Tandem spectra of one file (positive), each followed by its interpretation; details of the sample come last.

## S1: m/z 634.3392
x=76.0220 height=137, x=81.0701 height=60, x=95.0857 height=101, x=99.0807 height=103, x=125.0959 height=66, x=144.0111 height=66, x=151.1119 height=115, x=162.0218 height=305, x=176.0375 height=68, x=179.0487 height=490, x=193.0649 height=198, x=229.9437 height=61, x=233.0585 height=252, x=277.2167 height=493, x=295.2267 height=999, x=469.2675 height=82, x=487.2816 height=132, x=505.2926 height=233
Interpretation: C29H52N3O10S+; most likely C29H51N3O10S as [M+H]+. No structure assigned. Class: Carboxylic acids and derivatives. Confidence 0.94. Observed at 3.9 min.
Chance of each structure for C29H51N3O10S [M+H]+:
- 0.12 CCCCCC(O)C(CC(=O)CCCCCCCCC(=O)OC)SCC(NC(=O)CCC(N)C(=O)O)C(=O)NCC(=O)O (in silico)
- 0.04 CCCCCC(=O)CC(SCC(NC(=O)CCC(N)C(=O)O)C(=O)NCC(=O)O)C(O)CCCCCCCCC(=O)OC (in silico)
- 0.84 none of these
Annotated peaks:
- 76.0220: C2H6NS+
- 81.0701: C6H9+
- 95.0857: C7H11+
- 99.0807: C6H11O+
- 125.0959: C8H13O+
- 144.0111: C5H6NO2S+
- 151.1119: C10H15O+
- 162.0218: C5H8NO3S+
- 176.0375: C6H10NO3S+
- 277.2167: C18H29O2+
- 295.2267: C18H31O3+

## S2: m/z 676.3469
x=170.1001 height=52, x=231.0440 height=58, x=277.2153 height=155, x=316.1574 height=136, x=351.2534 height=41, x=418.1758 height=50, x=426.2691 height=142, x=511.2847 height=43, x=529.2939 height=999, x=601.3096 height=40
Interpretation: Not annotated. Observed at 3.9 min.

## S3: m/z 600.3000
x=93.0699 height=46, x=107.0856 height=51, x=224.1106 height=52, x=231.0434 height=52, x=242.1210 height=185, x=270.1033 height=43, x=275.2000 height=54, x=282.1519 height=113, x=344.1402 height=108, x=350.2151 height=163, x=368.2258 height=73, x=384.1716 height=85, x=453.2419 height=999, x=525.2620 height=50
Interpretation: No confident match or formula. Observed at 3.9 min.

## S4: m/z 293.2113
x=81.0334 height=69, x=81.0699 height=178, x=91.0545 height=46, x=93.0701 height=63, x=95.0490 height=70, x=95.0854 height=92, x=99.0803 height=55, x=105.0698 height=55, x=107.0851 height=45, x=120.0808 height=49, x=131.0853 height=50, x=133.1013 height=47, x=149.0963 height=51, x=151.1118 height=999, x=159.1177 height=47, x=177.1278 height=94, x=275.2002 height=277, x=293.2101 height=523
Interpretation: Ion formula C18H29O3+; adduct and structure open. Confidence 1.00. Observed at 4.0 min.
Annotated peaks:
- 81.0334: C5H5O+
- 81.0699: C6H9+
- 91.0545: C7H7+
- 93.0701: C7H9+
- 95.0490: C6H7O+
- 95.0854: C7H11+
- 99.0803: C6H11O+
- 105.0698: C8H9+
- 107.0851: C8H11+
- 131.0853: C10H11+
- 133.1013: C10H13+
- 149.0963: C10H13O+
- 151.1118: C10H15O+
- 159.1177: C12H15+
- 177.1278: C12H17O+
- 275.2002: C18H27O2+ (loss of H2O)
- 293.2101: precursor

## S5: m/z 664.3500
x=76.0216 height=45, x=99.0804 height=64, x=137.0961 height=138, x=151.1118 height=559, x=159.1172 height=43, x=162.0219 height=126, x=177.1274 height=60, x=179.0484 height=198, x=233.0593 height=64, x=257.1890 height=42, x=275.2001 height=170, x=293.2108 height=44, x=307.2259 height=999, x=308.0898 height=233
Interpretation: Unknown. Observed at 4.0 min.

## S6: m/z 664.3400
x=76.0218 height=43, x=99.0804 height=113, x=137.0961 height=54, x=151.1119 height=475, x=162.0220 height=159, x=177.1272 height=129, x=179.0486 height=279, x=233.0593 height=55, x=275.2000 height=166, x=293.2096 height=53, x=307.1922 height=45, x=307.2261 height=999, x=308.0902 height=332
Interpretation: Unknown. Observed at 4.1 min.

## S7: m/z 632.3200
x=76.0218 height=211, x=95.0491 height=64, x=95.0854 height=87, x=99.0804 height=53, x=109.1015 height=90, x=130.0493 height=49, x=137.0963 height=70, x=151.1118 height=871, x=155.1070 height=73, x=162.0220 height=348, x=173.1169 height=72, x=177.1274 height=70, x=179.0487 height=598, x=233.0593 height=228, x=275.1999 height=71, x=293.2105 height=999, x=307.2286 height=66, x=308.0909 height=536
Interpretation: Ion formula C29H50N3O10S+; adduct and structure open. Class: Carboxylic acids and derivatives. Confidence 0.96. Observed at 4.1 min.
Annotated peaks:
- 76.0218: C2H6NS+
- 95.0491: C6H7O+
- 95.0854: C7H11+
- 99.0804: C6H11O+
- 109.1015: C8H13+
- 130.0493: C5H8NO3+
- 137.0963: C9H13O+
- 151.1118: C10H15O+
- 155.1070: C9H15O2+
- 162.0220: C5H8NO3S+
- 173.1169: C9H17O3+
- 177.1274: C12H17O+
- 275.1999: C18H27O2+
- 293.2105: C18H29O3+

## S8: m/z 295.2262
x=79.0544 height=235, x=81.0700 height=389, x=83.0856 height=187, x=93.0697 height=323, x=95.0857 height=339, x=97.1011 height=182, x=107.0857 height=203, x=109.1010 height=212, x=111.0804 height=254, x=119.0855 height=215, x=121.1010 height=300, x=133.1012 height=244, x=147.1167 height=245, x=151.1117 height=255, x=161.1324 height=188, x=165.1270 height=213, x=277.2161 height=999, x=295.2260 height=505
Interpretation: Ion formula C18H31O3+; adduct and structure open. Confidence 1.00. Observed at 4.1 min.
Annotated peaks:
- 79.0544: C6H7+
- 81.0700: C6H9+
- 83.0856: C6H11+
- 93.0697: C7H9+
- 95.0857: C7H11+
- 97.1011: C7H13+
- 107.0857: C8H11+
- 109.1010: C8H13+
- 111.0804: C7H11O+
- 119.0855: C9H11+
- 121.1010: C9H13+
- 133.1012: C10H13+
- 147.1167: C11H15+
- 151.1117: C10H15O+
- 161.1324: C12H17+
- 165.1270: C11H17O+
- 277.2161: C18H29O2+ (loss of H2O)
- 295.2260: precursor

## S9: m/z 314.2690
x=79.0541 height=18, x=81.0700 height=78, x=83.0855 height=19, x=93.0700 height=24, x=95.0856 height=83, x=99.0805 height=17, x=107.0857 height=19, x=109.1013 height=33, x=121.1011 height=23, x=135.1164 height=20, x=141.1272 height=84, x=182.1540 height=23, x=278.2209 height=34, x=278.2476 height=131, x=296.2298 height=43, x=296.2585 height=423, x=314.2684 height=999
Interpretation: Ion formula C18H36NO3+; adduct and structure open. Confidence 0.99. Observed at 4.2 min.
Annotated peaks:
- 79.0541: C6H7+
- 81.0700: C6H9+
- 83.0855: C6H11+
- 93.0700: C7H9+
- 95.0856: C7H11+
- 99.0805: C6H11O+
- 107.0857: C8H11+
- 109.1013: C8H13+
- 121.1011: C9H13+
- 135.1164: C10H15+
- 141.1272: C9H17O+
- 182.1540: C11H20NO+
- 278.2476: C18H32NO+ (loss of 2 H2O)
- 296.2585: C18H34NO2+ (loss of H2O)
- 314.2684: precursor

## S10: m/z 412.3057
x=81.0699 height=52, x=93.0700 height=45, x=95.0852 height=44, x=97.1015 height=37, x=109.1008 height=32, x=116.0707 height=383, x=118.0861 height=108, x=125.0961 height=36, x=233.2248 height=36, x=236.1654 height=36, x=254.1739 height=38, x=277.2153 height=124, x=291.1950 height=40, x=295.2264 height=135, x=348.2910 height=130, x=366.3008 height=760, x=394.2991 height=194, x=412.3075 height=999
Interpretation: C23H42NO5+; most likely C23H41NO5 as [M+H]+. No structure assigned. Class: Carboxylic acids and derivatives. Confidence 0.85. Observed at 4.2 min.
Annotated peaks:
- 81.0699: C6H9+
- 93.0700: C7H9+
- 95.0852: C7H11+
- 97.1015: C7H13+
- 109.1008: C8H13+
- 116.0707: C5H10NO2+
- 118.0861: C5H12NO2+
- 125.0961: C8H13O+
- 236.1654: C14H22NO2+
- 254.1739: C14H24NO3+
- 277.2153: C18H29O2+
- 295.2264: C18H31O3+
- 348.2910: C22H38NO2+ (loss of CH2O2 + H2O)
- 366.3008: C22H40NO3+ (loss of CH2O2)
- 412.3075: precursor

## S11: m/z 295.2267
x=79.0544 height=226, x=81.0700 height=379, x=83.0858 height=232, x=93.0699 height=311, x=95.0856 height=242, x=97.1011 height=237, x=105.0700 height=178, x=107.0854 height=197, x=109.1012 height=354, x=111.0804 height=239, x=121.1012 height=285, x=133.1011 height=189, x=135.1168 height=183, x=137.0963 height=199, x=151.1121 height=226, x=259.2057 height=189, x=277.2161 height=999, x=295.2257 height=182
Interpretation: Ion formula C18H31O3+; adduct and structure open. Confidence 1.00. Observed at 4.2 min.
Annotated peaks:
- 79.0544: C6H7+
- 81.0700: C6H9+
- 83.0858: C6H11+
- 93.0699: C7H9+
- 95.0856: C7H11+
- 97.1011: C7H13+
- 105.0700: C8H9+
- 107.0854: C8H11+
- 109.1012: C8H13+
- 111.0804: C7H11O+
- 121.1012: C9H13+
- 133.1011: C10H13+
- 135.1168: C10H15+
- 137.0963: C9H13O+
- 151.1121: C10H15O+
- 259.2057: C18H27O+ (loss of 2 H2O)
- 277.2161: C18H29O2+ (loss of H2O)
- 295.2257: precursor

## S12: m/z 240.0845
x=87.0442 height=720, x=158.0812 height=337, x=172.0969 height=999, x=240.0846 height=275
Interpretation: C9H15NNaO5+; most likely C9H15NO5 as [M+Na]+. No structure assigned. Class: Carboxylic acids and derivatives. Another ion of the same compound would help confirm this. Confidence 0.91. Observed at 4.3 min.
Annotated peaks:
- 87.0442: C4H7O2+
- 158.0812: C7H12NO3+ (loss of C2H3NaO2)
- 172.0969: C8H14NO3+ (loss of CHNaO2)
- 240.0846: precursor

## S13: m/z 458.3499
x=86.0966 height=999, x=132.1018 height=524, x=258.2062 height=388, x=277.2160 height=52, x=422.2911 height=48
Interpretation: Unassigned. Observed at 4.4 min.

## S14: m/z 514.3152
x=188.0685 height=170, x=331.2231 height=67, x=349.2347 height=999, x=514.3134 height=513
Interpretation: No confident match or formula. Observed at 4.4 min.

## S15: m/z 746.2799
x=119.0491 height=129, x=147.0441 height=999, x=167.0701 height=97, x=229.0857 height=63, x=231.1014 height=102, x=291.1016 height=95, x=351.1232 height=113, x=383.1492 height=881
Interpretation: C40H44NO13+; most likely C40H40O13 as [M+NH4]+. No structure assigned. Confidence 0.99. Observed at 4.4 min.
Chance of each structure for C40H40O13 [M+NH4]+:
- 0.30 COc1cc(C2OC(c3cc(OC)c(O)c(OC)c3)C(COC(=O)C=Cc3ccc(O)cc3)C2COC(=O)C=Cc2ccc(O)cc2)cc(OC)c1O
- 0.07 COc1cc(C2OC(c3cc(OC)c(O)c(OC)c3)C(COC(=O)C=Cc3ccc(O)cc3)C2COC(=O)C=Cc2ccc(O)cc2)cc(CO)c1O
- 0.63 none of these
Annotated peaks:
- 119.0491: C8H7O+
- 147.0441: C9H7O2+
- 167.0701: C9H11O3+
- 229.0857: C14H13O3+
- 231.1014: C14H15O3+
- 291.1016: C19H15O3+
- 351.1232: C21H19O5+
- 383.1492: C22H23O6+

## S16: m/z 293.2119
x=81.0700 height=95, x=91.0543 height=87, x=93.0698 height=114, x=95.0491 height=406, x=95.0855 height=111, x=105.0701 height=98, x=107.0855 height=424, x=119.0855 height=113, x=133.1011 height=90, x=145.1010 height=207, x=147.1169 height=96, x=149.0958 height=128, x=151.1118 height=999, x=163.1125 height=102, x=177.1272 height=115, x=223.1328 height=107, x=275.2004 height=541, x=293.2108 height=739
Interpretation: Ion formula C18H29O3+; adduct and structure open. Confidence 1.00. Observed at 4.5 min.
Annotated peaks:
- 81.0700: C6H9+
- 91.0543: C7H7+
- 93.0698: C7H9+
- 95.0491: C6H7O+
- 95.0855: C7H11+
- 105.0701: C8H9+
- 107.0855: C8H11+
- 119.0855: C9H11+
- 133.1011: C10H13+
- 145.1010: C11H13+
- 147.1169: C11H15+
- 149.0958: C10H13O+
- 151.1118: C10H15O+
- 163.1125: C11H15O+
- 177.1272: C12H17O+
- 223.1328: C13H19O3+ (loss of C5H10)
- 275.2004: C18H27O2+ (loss of H2O)
- 293.2108: precursor

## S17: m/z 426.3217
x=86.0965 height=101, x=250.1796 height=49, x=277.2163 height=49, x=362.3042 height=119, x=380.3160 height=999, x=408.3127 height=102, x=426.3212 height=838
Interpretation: Ion formula C24H44NO5+; adduct and structure open. Class: Carboxylic acids and derivatives. Confidence 0.99. Observed at 4.5 min.
Annotated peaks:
- 86.0965: C5H12N+
- 250.1796: C15H24NO2+
- 277.2163: C18H29O2+
- 362.3042: C23H40NO2+ (loss of CH2O2 + H2O)
- 380.3160: C23H42NO3+ (loss of CH2O2)
- 408.3127: C24H42NO4+ (loss of H2O)
- 426.3212: precursor

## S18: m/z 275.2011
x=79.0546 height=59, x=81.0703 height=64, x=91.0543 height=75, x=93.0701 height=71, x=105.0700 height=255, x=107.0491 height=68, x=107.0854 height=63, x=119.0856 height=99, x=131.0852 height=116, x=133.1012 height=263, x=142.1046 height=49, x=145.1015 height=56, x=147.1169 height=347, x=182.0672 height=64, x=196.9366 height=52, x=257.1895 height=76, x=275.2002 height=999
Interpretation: Ion formula C18H27O2+; adduct and structure open. Class: Fatty Acyls. Confidence 1.00. Observed at 4.5 min.
Annotated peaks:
- 79.0546: C6H7+
- 81.0703: C6H9+
- 91.0543: C7H7+
- 93.0701: C7H9+
- 105.0700: C8H9+
- 107.0491: C7H7O+
- 107.0854: C8H11+
- 119.0856: C9H11+
- 131.0852: C10H11+
- 133.1012: C10H13+
- 145.1015: C11H13+
- 147.1169: C11H15+
- 257.1895: C18H25O+ (loss of H2O)
- 275.2002: precursor

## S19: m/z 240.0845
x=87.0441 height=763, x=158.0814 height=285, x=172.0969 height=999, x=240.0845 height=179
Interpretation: C9H15NNaO5+; most likely C9H15NO5 as [M+Na]+. No structure assigned. Class: Carboxylic acids and derivatives. Another ion of the same compound would help confirm this. Confidence 0.92. Observed at 4.6 min.
Annotated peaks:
- 87.0441: C4H7O2+
- 158.0814: C7H12NO3+ (loss of C2H3NaO2)
- 172.0969: C8H14NO3+ (loss of CHNaO2)
- 240.0845: precursor

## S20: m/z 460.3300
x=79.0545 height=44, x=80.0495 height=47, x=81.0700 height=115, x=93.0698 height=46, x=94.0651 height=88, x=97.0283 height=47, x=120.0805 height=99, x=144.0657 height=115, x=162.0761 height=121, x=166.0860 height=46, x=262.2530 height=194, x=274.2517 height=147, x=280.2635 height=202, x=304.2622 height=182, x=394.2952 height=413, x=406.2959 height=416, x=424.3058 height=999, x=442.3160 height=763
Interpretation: Ion formula C24H46NO7+; adduct and structure open. Confidence 0.96. Observed at 4.6 min.
Annotated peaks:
- 79.0545: C6H7+
- 80.0495: C5H6N+
- 81.0700: C6H9+
- 93.0698: C7H9+
- 94.0651: C6H8N+
- 97.0283: C5H5O2+
- 120.0805: C8H10N+
- 144.0657: C6H10NO3+
- 162.0761: C6H12NO4+
- 166.0860: C9H12NO2+
- 262.2530: C18H32N+
- 280.2635: C18H34NO+
- 394.2952: C23H40NO4+ (loss of CH6O3)
- 406.2959: C24H40NO4+ (loss of 3 H2O)
- 424.3058: C24H42NO5+ (loss of 2 H2O)
- 442.3160: C24H44NO6+ (loss of H2O)

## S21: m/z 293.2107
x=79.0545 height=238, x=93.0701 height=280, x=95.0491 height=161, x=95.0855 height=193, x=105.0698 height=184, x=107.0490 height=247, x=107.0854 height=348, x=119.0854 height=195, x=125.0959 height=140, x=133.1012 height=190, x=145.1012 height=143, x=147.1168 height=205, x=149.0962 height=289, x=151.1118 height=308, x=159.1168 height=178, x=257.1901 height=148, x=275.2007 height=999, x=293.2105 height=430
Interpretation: Ion formula C18H29O3+; adduct and structure open. Class: Fatty Acyls. Confidence 1.00. Observed at 4.6 min.
Annotated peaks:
- 79.0545: C6H7+
- 93.0701: C7H9+
- 95.0491: C6H7O+
- 95.0855: C7H11+
- 105.0698: C8H9+
- 107.0490: C7H7O+
- 107.0854: C8H11+
- 119.0854: C9H11+
- 125.0959: C8H13O+
- 133.1012: C10H13+
- 145.1012: C11H13+
- 147.1168: C11H15+
- 149.0962: C10H13O+
- 151.1118: C10H15O+
- 159.1168: C12H15+
- 257.1901: C18H25O+ (loss of 2 H2O)
- 275.2007: C18H27O2+ (loss of H2O)
- 293.2105: precursor

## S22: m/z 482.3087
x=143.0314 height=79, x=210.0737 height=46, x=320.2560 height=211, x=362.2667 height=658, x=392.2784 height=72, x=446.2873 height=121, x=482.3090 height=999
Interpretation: Ion formula C24H45NNaO7+; adduct and structure open. Another ion of the same compound would help confirm this. Confidence 0.94. Observed at 4.6 min.
Annotated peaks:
- 143.0314: C4H8NaO4+
- 210.0737: C8H13NNaO4+
- 320.2560: C18H35NNaO2+
- 482.3090: precursor

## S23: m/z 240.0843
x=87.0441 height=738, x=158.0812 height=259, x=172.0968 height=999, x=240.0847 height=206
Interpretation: C9H15NNaO5+; most likely C9H15NO5 as [M+Na]+. No structure assigned. Class: Carboxylic acids and derivatives. Another ion of the same compound would help confirm this. Confidence 0.92. Observed at 4.7 min.
Annotated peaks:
- 87.0441: C4H7O2+
- 158.0812: C7H12NO3+ (loss of C2H3NaO2)
- 172.0968: C8H14NO3+ (loss of CHNaO2)
- 240.0847: precursor

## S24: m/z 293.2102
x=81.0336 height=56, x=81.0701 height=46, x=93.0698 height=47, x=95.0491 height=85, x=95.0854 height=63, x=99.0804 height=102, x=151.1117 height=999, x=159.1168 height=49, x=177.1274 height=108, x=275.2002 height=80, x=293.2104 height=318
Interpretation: Ion formula C18H29O3+; adduct and structure open. Confidence 1.00. Observed at 4.7 min.
Annotated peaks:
- 81.0336: C5H5O+
- 81.0701: C6H9+
- 93.0698: C7H9+
- 95.0491: C6H7O+
- 95.0854: C7H11+
- 99.0804: C6H11O+
- 151.1117: C10H15O+
- 159.1168: C12H15+
- 177.1274: C12H17O+
- 275.2002: C18H27O2+ (loss of H2O)
- 293.2104: precursor

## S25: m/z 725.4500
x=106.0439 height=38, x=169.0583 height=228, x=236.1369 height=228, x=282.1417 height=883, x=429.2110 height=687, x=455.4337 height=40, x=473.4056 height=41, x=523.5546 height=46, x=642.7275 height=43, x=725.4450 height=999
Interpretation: No confident match or formula. Observed at 4.8 min.

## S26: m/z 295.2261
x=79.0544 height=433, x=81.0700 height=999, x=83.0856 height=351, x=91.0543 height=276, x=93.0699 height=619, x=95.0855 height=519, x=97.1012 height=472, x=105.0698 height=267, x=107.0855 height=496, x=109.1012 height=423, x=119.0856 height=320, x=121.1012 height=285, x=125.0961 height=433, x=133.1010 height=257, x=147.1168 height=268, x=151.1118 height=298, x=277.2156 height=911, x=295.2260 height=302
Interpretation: Ion formula C18H31O3+; adduct and structure open. Confidence 1.00. Observed at 4.8 min.
Annotated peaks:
- 79.0544: C6H7+
- 81.0700: C6H9+
- 83.0856: C6H11+
- 91.0543: C7H7+
- 93.0699: C7H9+
- 95.0855: C7H11+
- 97.1012: C7H13+
- 105.0698: C8H9+
- 107.0855: C8H11+
- 109.1012: C8H13+
- 119.0856: C9H11+
- 121.1012: C9H13+
- 125.0961: C8H13O+
- 133.1010: C10H13+
- 147.1168: C11H15+
- 151.1118: C10H15O+
- 277.2156: C18H29O2+ (loss of H2O)
- 295.2260: precursor

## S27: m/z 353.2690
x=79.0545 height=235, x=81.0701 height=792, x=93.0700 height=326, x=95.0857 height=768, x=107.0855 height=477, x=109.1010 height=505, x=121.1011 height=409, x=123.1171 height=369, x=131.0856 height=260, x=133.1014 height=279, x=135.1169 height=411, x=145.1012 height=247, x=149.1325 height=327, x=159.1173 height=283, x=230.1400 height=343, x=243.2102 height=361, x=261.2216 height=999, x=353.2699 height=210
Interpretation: Ion formula C21H37O4+; adduct and structure open. Class: Fatty Acyls. Confidence 1.00. Observed at 4.8 min.
Annotated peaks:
- 79.0545: C6H7+
- 81.0701: C6H9+
- 93.0700: C7H9+
- 95.0857: C7H11+
- 107.0855: C8H11+
- 109.1010: C8H13+
- 121.1011: C9H13+
- 123.1171: C9H15+
- 131.0856: C10H11+
- 133.1014: C10H13+
- 135.1169: C10H15+
- 145.1012: C11H13+
- 149.1325: C11H17+
- 159.1173: C12H15+
- 243.2102: C18H27+
- 261.2216: C18H29O+ (loss of C3H8O3)
- 353.2699: precursor

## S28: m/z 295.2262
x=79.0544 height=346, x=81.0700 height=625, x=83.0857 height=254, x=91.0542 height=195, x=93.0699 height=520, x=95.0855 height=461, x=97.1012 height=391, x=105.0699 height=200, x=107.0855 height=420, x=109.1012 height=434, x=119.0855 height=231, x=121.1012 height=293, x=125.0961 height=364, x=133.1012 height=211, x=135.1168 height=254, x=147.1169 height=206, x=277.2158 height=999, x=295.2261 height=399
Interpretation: Ion formula C18H31O3+; adduct and structure open. Confidence 1.00. Observed at 4.9 min.
Annotated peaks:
- 79.0544: C6H7+
- 81.0700: C6H9+
- 83.0857: C6H11+
- 91.0542: C7H7+
- 93.0699: C7H9+
- 95.0855: C7H11+
- 97.1012: C7H13+
- 105.0699: C8H9+
- 107.0855: C8H11+
- 109.1012: C8H13+
- 119.0855: C9H11+
- 121.1012: C9H13+
- 125.0961: C8H13O+
- 133.1012: C10H13+
- 135.1168: C10H15+
- 147.1169: C11H15+
- 277.2158: C18H29O2+ (loss of H2O)
- 295.2261: precursor

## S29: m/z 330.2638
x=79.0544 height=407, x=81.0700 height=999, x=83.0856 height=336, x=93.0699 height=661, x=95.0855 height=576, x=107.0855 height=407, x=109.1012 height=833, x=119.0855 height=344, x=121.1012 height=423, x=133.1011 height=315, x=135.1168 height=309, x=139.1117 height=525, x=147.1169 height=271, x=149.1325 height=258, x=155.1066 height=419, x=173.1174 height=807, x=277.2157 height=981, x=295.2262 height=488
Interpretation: C18H36NO4+; most likely C18H32O4 as [M+NH4]+. No structure assigned. Confidence 0.97. Observed at 4.9 min.
Annotated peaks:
- 79.0544: C6H7+
- 81.0700: C6H9+
- 83.0856: C6H11+
- 93.0699: C7H9+
- 95.0855: C7H11+
- 107.0855: C8H11+
- 109.1012: C8H13+
- 119.0855: C9H11+
- 121.1012: C9H13+
- 133.1011: C10H13+
- 135.1168: C10H15+
- 139.1117: C9H15O+
- 147.1169: C11H15+
- 149.1325: C11H17+
- 155.1066: C9H15O2+
- 173.1174: C9H17O3+
- 277.2157: C18H29O2+ (loss of 2 H2O + NH3)
- 295.2262: C18H31O3+ (loss of H2O + NH3)

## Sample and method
Sample origin: Zea mays
Instrument: Q-Exactive
Preparation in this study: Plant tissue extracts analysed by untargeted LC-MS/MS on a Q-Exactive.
This injection: material: seed; time: time point T4; treatment: uninoculated control
Dataset: Corn Time Laps II
Accession: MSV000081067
